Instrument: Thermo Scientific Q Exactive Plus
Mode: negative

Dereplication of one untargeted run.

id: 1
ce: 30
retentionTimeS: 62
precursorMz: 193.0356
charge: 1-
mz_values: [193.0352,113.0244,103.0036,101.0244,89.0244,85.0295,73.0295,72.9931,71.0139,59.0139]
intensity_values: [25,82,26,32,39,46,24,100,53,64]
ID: Composition C6H9O7-; not identified further. Class: Organooxygen compounds.
Peak assignments: 193.0352 = C6H9O7- precursor; 113.0244 = C5H5O3- (CH4O4 lost); 103.0036 = C3H3O4- (C3H6O3 lost); 101.0244 = C4H5O3- (C2H4O4 lost); 89.0244 = C3H5O3-; 85.0295 = C4H5O2-; 73.0295 = C3H5O2-; 72.9931 = C2HO3-; 71.0139 = C3H3O2-; 59.0139 = C2H3O2-

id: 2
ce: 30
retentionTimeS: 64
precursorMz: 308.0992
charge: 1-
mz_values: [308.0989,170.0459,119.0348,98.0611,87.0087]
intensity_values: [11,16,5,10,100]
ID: N-acetylneuraminate, C11H19NO9, [M-H]-, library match (level 2). SMILES CC(=O)NC1C(O)CC(O)(C(=O)O)OC1C(O)C(O)CO Ambiguous: Aceneuramic acid (CC(=O)NC(C(O)CC(=O)C(=O)O)C(O)C(O)C(O)CO) fits too. Class: Organic oxygen compounds / Organooxygen compounds.
Peak assignments: 308.0989 = C11H18NO9- precursor; 170.0459 = C7H8NO4-; 119.0348 = C4H7O4-; 98.0611 = C5H8NO-; 87.0087 = C3H3O3-

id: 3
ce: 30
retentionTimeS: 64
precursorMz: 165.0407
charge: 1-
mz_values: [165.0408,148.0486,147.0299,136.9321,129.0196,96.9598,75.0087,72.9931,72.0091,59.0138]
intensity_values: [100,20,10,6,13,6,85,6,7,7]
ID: Composition C5H9O6-; not identified further. Class: Organooxygen compounds.
Peak assignments: 165.0408 = C5H9O6- precursor; 147.0299 = C5H7O5- (H2O lost); 129.0196 = C5H5O4- (2 H2O lost); 75.0087 = C2H3O3- (C3H6O3 lost); 72.9931 = C2HO3- (C3H8O3 lost); 59.0138 = C2H3O2-

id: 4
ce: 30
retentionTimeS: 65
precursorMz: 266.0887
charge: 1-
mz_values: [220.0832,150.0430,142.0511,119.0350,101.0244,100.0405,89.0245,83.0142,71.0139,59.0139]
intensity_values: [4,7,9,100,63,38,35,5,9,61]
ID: [M+HCOO]- of N-acetylglucosamine (C8H15NO6); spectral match. CC(=O)NC1C(O)OC(CO)C(O)C1O Could also be N-Acetyl-D-Mannosamine (CC(O)=NC(C=O)C(O)C(O)C(O)CO). (Organic oxygen compounds > Organooxygen compounds).
Peak assignments: 220.0832 = C8H14NO6- (CH2O2 lost); 142.0511 = C6H8NO3-; 119.0350 = C4H7O4-; 101.0244 = C4H5O3-; 100.0405 = C4H6NO2-; 89.0245 = C3H5O3-; 83.0142 = C4H3O2-; 71.0139 = C3H3O2-; 59.0139 = C2H3O2-

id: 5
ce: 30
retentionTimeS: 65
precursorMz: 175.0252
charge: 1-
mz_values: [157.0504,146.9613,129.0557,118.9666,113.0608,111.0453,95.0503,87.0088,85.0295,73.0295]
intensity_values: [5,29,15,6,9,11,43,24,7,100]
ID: Composition C6H7O6-; not identified further.
Peak assignments: 87.0088 = C3H3O3- (C3H4O3 lost); 85.0295 = C4H5O2- (C2H2O4 lost); 73.0295 = C3H5O2-

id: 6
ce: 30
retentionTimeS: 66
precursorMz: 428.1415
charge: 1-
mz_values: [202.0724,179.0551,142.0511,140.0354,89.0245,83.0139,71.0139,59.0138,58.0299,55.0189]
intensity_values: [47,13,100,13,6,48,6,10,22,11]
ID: Composition C15H26NO13-; not identified further. Class: Organooxygen compounds.
Peak assignments: 202.0724 = C8H12NO5-; 142.0511 = C6H8NO3-; 140.0354 = C6H6NO3-; 89.0245 = C3H5O3-; 83.0139 = C4H3O2-; 71.0139 = C3H3O2-; 59.0138 = C2H3O2-; 58.0299 = C2H4NO-; 55.0189 = C3H3O-

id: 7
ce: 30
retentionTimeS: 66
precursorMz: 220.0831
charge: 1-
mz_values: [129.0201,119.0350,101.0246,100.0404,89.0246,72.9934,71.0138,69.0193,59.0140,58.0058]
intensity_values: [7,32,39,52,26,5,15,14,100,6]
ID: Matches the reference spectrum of N-acetylglucosamine. Formula C8H15NO6, ion [M-H]-, structure CC(=O)NC1C(O)OC(CO)C(O)C1O. Ambiguous: N-Acetyl-D-Mannosamine (CC(O)=NC(C=O)C(O)C(O)C(O)CO) fits too. (Organooxygen compounds).
Peak assignments: 119.0350 = C4H7O4-; 101.0246 = C4H5O3-; 100.0404 = C4H6NO2-; 89.0246 = C3H5O3-; 72.9934 = C2HO3-; 71.0138 = C3H3O2-; 59.0140 = C2H3O2-

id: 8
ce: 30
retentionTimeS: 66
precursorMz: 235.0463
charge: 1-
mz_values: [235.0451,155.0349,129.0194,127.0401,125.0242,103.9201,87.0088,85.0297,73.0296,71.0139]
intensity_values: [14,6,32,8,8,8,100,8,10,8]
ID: Composition C8H11O8-; not identified further.
Peak assignments: 235.0451 = C8H11O8- precursor; 155.0349 = C7H7O4- (CH4O4 lost); 129.0194 = C5H5O4-; 127.0401 = C6H7O3-; 125.0242 = C6H5O3-; 87.0088 = C3H3O3-; 85.0297 = C4H5O2-; 73.0296 = C3H5O2-; 71.0139 = C3H3O2-

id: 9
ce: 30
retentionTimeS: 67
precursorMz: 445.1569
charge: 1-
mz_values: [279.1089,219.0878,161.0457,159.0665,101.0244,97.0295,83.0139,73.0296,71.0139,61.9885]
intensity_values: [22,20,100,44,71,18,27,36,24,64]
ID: Composition C16H29O14-; not identified further. Class: Organooxygen compounds.
Peak assignments: 279.1089 = C11H19O8-; 219.0878 = C9H15O6-; 161.0457 = C6H9O5-; 159.0665 = C7H11O4-; 101.0244 = C4H5O3-; 97.0295 = C5H5O2-; 83.0139 = C4H3O2-; 73.0296 = C3H5O2-; 71.0139 = C3H3O2-

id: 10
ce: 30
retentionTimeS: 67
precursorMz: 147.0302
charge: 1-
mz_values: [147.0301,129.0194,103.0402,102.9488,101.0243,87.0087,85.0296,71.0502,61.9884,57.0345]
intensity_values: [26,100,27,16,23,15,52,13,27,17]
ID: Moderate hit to 2-Hydroxyglutaric acid, O=C(O)CCC(O)C(=O)O; C5H8O5 as [M-H]-. The formula is firmer than the structure. Could also be 3-Hydroxyglutaric acid (O=C(O)CC(O)CC(=O)O). Compound class: Hydroxy acids and derivatives.
Peak assignments: 147.0301 = C5H7O5- precursor; 129.0194 = C5H5O4- (H2O lost); 103.0402 = C4H7O3- (CO2 lost); 101.0243 = C4H5O3- (CH2O2 lost); 85.0296 = C4H5O2- (CH2O3 lost); 57.0345 = C3H5O- (C2H2O4 lost)

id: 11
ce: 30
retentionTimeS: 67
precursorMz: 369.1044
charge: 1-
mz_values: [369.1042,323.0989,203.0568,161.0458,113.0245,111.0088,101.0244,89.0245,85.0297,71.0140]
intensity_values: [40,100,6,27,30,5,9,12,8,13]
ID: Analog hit: Trehalose | OCC1OC(OC2OC(CO)C(O)C(O)C2O)C(O)C(O)C1O | [M+HCOO]- | delta -18.0106 | -H2O. That gives C13H21O12-. The link is tentative.
Peak assignments: 369.1042 = C13H21O12- precursor; 323.0989 = C12H19O10- (CH2O2 lost); 161.0458 = C6H9O5-; 113.0245 = C5H5O3-; 101.0244 = C4H5O3-; 89.0245 = C3H5O3-; 71.0140 = C3H3O2-

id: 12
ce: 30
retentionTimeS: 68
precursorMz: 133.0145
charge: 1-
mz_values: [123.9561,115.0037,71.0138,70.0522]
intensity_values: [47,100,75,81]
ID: Composition C4H5O5-; not identified further.
Peak assignments: 115.0037 = C4H3O4- (H2O lost); 71.0138 = C3H3O2- (CH2O3 lost)

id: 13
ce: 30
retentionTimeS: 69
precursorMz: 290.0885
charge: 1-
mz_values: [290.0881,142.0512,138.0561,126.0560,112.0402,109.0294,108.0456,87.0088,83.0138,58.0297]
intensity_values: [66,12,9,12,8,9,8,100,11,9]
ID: C11H16NO8-; most likely C11H17NO8 as [M-H]-. No structure assigned.
Candidates for C11H17NO8 [M-H]-, with the chance of each: 5-N-Acetyl-2-deoxy-2,3-didehydro-neuraminic acid, CC(=O)NC1C(O)C=C(C(=O)O)OC1C(O)C(O)CO (27%); CC(=O)NC1C2CC(O)(OC1C(O)C(O)CO)C(=O)O2 (15%); CC(=O)NC1C(O)CC2(OC2=O)OC1C(O)C(O)CO (6%); C=C(OC1C(O)C(CO)OC(O)C1NC(C)=O)C(=O)O (3%); other (49%)
Peak assignments: 290.0881 = C11H16NO8- precursor; 142.0512 = C6H8NO3-; 138.0561 = C7H8NO2-; 126.0560 = C6H8NO2-; 112.0402 = C5H6NO2-; 109.0294 = C6H5O2-; 108.0456 = C6H6NO-; 87.0088 = C3H3O3-; 83.0138 = C4H3O2-; 58.0297 = C2H4NO-

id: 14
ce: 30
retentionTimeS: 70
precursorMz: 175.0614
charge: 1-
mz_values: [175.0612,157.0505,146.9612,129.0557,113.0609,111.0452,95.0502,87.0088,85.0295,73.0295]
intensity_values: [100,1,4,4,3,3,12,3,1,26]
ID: Composition C7H11O5-; not identified further.
Peak assignments: 175.0612 = C7H11O5- precursor; 157.0505 = C7H9O4- (H2O lost); 129.0557 = C6H9O3- (CH2O2 lost); 113.0609 = C6H9O2- (CH2O3 lost); 111.0452 = C6H7O2- (CH2O2 + H2O lost); 95.0502 = C6H7O- (CH4O4 lost); 87.0088 = C3H3O3- (C4H8O2 lost); 85.0295 = C4H5O2- (C3H6O3 lost); 73.0295 = C3H5O2-

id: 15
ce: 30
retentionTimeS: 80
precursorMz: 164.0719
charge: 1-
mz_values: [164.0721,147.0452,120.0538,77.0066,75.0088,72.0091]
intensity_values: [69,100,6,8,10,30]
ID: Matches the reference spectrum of Phenylalanine. Formula C9H11NO2, ion [M-H]-, structure NC(Cc1ccccc1)C(=O)O. Belongs to Organic acids and derivatives > Carboxylic acids and derivatives.
Peak assignments: 164.0721 = C9H10NO2- precursor; 147.0452 = C9H7O2- (NH3 lost); 72.0091 = C2H2NO2- (C7H8 lost)

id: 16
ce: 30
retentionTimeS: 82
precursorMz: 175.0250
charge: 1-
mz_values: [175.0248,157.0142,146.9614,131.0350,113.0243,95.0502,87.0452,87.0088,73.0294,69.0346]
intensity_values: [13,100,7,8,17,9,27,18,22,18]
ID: Level 3: C6H8O6 | [M-H]- | Tricarballylic acid or isomer | OC(=O)C(CC(=O)O)CC(=O)O. Compound class: Carboxylic acids and derivatives.
Peak assignments: 175.0248 = C6H7O6- precursor; 157.0142 = C6H5O5- (H2O lost); 131.0350 = C5H7O4- (CO2 lost); 113.0243 = C5H5O3- (CH2O3 lost); 87.0452 = C4H7O2- (C2O4 lost); 69.0346 = C4H5O-

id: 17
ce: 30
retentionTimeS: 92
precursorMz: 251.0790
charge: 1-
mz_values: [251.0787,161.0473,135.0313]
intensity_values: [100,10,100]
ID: Composition C10H11N4O4-; not identified further. Class: Purine nucleosides.
Peak assignments: 251.0787 = C10H11N4O4- precursor; 161.0473 = C7H5N4O- (C3H6O3 lost); 135.0313 = C5H3N4O-

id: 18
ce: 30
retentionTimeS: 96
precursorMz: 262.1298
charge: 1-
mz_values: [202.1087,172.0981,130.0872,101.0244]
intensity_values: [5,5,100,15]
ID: C11H20NO6-; most likely C11H21NO6 as [M-H]-. No structure assigned. Class: Carboxylic acids and derivatives.
Candidates for C11H21NO6 [M-H]-, with the chance of each: CC(C)CC(NCC(=O)C(O)C(O)CO)C(=O)O (17%); CCC(C)C(NCC(=O)C(O)C(O)CO)C(=O)O (5%); other (78%)
Peak assignments: 202.1087 = C9H16NO4- (C2H4O2 lost); 172.0981 = C8H14NO3- (C3H6O3 lost); 130.0872 = C6H12NO2-; 101.0244 = C4H5O3-

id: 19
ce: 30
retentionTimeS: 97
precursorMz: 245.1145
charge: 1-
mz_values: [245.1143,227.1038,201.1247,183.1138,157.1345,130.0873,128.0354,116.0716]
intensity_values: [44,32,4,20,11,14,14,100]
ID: [M-H]- of C10H18N2O5. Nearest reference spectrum Val-Glu, CC(C)C(N)C(=O)NC(CCC(=O)O)C(=O)O; the fit is partial, so an isomer is as likely. Class: Carboxylic acids and derivatives.
Peak assignments: 245.1143 = C10H17N2O5- precursor; 227.1038 = C10H15N2O4- (H2O lost); 201.1247 = C9H17N2O3- (CO2 lost); 183.1138 = C9H15N2O2- (CH2O3 lost); 157.1345 = C8H17N2O- (C2O4 lost); 128.0354 = C5H6NO3-; 116.0716 = C5H10NO2-

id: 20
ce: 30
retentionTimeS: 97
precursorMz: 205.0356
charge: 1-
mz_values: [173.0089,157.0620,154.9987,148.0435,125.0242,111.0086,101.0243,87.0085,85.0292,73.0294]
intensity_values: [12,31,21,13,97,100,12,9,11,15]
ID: Composition C7H9O7-; not identified further. Class: Carboxylic acids and derivatives.
Peak assignments: 173.0089 = C6H5O6- (CH4O lost); 125.0242 = C6H5O3- (CH4O4 lost); 111.0086 = C5H3O3- (C2H6O4 lost); 101.0243 = C4H5O3-; 87.0085 = C3H3O3-; 85.0292 = C4H5O2-; 73.0294 = C3H5O2-

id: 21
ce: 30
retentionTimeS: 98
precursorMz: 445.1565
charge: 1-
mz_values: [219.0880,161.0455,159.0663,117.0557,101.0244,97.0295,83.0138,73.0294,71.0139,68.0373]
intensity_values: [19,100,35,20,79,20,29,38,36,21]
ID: Composition C16H29O14-; not identified further. Class: Organooxygen compounds.
Peak assignments: 219.0880 = C9H15O6-; 161.0455 = C6H9O5-; 159.0663 = C7H11O4-; 117.0557 = C5H9O3-; 101.0244 = C4H5O3-; 97.0295 = C5H5O2-; 83.0138 = C4H3O2-; 73.0294 = C3H5O2-; 71.0139 = C3H3O2-

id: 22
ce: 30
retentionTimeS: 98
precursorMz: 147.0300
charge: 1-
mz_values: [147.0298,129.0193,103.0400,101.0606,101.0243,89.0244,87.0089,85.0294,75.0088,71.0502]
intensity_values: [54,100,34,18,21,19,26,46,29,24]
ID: Composition C5H7O5-; not identified further. Class: Fatty Acyls.
Peak assignments: 147.0298 = C5H7O5- precursor; 129.0193 = C5H5O4- (H2O lost); 103.0400 = C4H7O3- (CO2 lost); 101.0243 = C4H5O3- (CH2O2 lost); 89.0244 = C3H5O3- (C2H2O2 lost); 87.0089 = C3H3O3- (C2H4O2 lost); 85.0294 = C4H5O2- (CH2O3 lost); 75.0088 = C2H3O3- (C3H4O2 lost)

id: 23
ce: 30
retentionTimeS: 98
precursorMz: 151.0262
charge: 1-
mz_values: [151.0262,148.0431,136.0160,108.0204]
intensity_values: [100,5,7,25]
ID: C5H3N4O2-; most likely C5H4N4O2 as [M-H]-. No structure assigned.
Candidates for C5H4N4O2 [M-H]-, with the chance of each: Oxypurinol, O=c1nc2[nH][nH]cc-2c(=O)[nH]1 (48%); other (52%)
Peak assignments: 151.0262 = C5H3N4O2- precursor; 108.0204 = C4H2N3O- (HNCO lost)

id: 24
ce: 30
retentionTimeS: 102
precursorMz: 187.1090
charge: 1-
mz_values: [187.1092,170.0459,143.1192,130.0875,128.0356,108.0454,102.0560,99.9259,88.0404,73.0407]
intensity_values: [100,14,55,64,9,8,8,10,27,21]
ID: C8H15N2O3-; most likely C8H16N2O3 as [M-H]-. No structure assigned. Class: Carboxylic acids and derivatives.
Candidates for C8H16N2O3 [M-H]-, with the chance of each: Gly-Ile, CCC(C)C(NC(=O)CN)C(=O)O (6%); Gly-Leu, CC(C)CC(NC(=O)CN)C(=O)O (4%); other (90%)
Peak assignments: 187.1092 = C8H15N2O3- precursor; 143.1192 = C7H15N2O- (CO2 lost); 130.0875 = C6H12NO2- (C2H3NO lost); 128.0356 = C5H6NO3- (C3H9N lost); 108.0454 = C6H6NO- (C2H9NO2 lost); 102.0560 = C4H8NO2- (C4H7NO lost); 88.0404 = C3H6NO2- (C5H9NO lost); 73.0407 = C2H5N2O-

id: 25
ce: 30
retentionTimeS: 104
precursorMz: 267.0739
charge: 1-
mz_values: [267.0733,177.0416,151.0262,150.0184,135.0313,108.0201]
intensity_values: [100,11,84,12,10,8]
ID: Composition C10H11N4O5-; not identified further. Class: Purine nucleosides.
Peak assignments: 267.0733 = C10H11N4O5- precursor; 177.0416 = C7H5N4O2- (C3H6O3 lost); 151.0262 = C5H3N4O2-; 135.0313 = C5H3N4O-; 108.0201 = C4H2N3O-

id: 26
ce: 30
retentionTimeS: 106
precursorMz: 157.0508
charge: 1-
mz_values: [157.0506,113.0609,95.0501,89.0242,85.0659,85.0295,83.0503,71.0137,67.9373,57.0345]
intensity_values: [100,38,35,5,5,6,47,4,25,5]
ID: Composition C7H9O4-; not identified further.
Peak assignments: 157.0506 = C7H9O4- precursor; 113.0609 = C6H9O2- (CO2 lost); 95.0501 = C6H7O- (CH2O3 lost); 89.0242 = C3H5O3- (C4H4O lost); 85.0659 = C5H9O- (C2O3 lost); 85.0295 = C4H5O2- (C3H4O2 lost); 83.0503 = C5H7O- (C2H2O3 lost); 71.0137 = C3H3O2- (C4H6O2 lost); 57.0345 = C3H5O-

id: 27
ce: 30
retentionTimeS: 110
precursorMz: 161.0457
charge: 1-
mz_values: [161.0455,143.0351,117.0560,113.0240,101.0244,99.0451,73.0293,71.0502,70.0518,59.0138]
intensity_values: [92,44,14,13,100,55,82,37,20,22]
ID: Composition C6H9O5-; not identified further.
Peak assignments: 161.0455 = C6H9O5- precursor; 143.0351 = C6H7O4- (H2O lost); 117.0560 = C5H9O3- (CO2 lost); 113.0240 = C5H5O3- (CH4O2 lost); 101.0244 = C4H5O3- (C2H4O2 lost); 99.0451 = C5H7O2- (CH2O3 lost); 73.0293 = C3H5O2- (C3H4O3 lost); 71.0502 = C4H7O- (C2H2O4 lost); 59.0138 = C2H3O2-

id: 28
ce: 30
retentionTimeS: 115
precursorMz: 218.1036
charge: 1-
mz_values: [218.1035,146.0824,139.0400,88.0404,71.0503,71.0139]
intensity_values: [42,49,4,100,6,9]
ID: [M-H]- of C9H17NO5: pantothenic acid, CC(C)(CO)C(O)C(=O)NCCC(=O)O. Class: Organooxygen compounds.
Candidates for C9H17NO5 [M-H]-, with the chance of each: pantothenic acid, CC(C)(CO)C(O)C(=O)NCCC(=O)O (97%); other (3%)
Peak assignments: 218.1035 = C9H16NO5- precursor; 146.0824 = C6H12NO3- (C3H4O2 lost); 139.0400 = C7H7O3- (C2H9NO2 lost); 88.0404 = C3H6NO2-; 71.0503 = C4H7O-; 71.0139 = C3H3O2-

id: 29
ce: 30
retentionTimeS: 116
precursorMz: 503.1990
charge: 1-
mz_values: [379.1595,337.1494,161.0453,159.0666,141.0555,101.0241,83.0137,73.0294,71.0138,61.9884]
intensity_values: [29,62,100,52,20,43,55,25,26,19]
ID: Composition C19H35O15-; not identified further.
Peak assignments: 379.1595 = C16H27O10-; 337.1494 = C14H25O9-; 161.0453 = C6H9O5-; 159.0666 = C7H11O4-; 141.0555 = C7H9O3-; 101.0241 = C4H5O3-; 83.0137 = C4H3O2-; 73.0294 = C3H5O2-; 71.0138 = C3H3O2-

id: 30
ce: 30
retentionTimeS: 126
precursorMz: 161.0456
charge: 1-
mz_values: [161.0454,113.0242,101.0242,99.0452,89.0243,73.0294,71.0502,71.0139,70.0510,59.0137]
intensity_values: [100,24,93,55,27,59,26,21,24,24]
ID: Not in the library, but it fragments like Ascorbic acid (O=C1OC(C(O)CO)C(O)=C1O) offset by -13.9793 = +H2 -O. So [M-H]- of C6H10O5. Treat the relationship as a lead only.
Peak assignments: 161.0454 = C6H9O5- precursor; 113.0242 = C5H5O3- (CH4O2 lost); 101.0242 = C4H5O3- (C2H4O2 lost); 99.0452 = C5H7O2- (CH2O3 lost); 73.0294 = C3H5O2- (C3H4O3 lost); 71.0502 = C4H7O- (C2H2O4 lost); 71.0139 = C3H3O2- (C3H6O3 lost); 59.0137 = C2H3O2-
